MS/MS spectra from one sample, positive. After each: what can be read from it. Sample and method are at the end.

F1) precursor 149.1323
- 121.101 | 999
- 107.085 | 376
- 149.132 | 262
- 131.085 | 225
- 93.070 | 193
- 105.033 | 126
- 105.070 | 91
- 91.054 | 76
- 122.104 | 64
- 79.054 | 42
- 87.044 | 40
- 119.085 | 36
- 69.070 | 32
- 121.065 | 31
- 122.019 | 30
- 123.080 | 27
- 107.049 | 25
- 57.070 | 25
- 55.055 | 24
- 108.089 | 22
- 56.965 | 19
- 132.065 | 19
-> Peaks explained: 121.101 C9H13+, 107.085 C8H11+, 93.070 C7H9+. The ion is C11H17+. (p = 1.00). Elutes at 134 s.

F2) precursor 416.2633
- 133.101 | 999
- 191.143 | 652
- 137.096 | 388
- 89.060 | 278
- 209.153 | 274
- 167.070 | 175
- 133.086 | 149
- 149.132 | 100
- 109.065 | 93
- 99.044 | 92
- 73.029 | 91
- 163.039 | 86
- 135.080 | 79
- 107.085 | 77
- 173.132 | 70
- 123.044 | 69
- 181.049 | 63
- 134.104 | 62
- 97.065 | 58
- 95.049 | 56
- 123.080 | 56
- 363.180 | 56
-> Fragments: 191.143 C13H19O+, 137.096 C9H13O+, 133.101 C10H13+. C21H38NO7+; most likely C21H34O7 as [M+NH4]+. No structure assigned. (p = 0.94). Elutes at 134 s.

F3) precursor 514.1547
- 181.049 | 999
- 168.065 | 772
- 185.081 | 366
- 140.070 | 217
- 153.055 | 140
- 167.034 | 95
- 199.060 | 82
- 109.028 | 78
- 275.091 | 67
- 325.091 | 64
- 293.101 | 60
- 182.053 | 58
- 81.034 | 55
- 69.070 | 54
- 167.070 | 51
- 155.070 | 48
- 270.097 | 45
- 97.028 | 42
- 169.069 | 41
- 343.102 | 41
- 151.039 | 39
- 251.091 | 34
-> Peaks explained: 185.081 C9H13O4+, 181.049 C9H9O4+, 168.065 C8H10NO3+. The ion is C22H28NO13+. Class: Tannins. (p = 0.99). Elutes at 135 s.

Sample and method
Source given for the study: environmental samples
Acquired on: Q Exactive
Preparation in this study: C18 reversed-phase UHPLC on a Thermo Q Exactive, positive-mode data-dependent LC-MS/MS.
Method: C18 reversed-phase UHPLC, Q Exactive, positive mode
Data set: EMP 500 Metabolomics
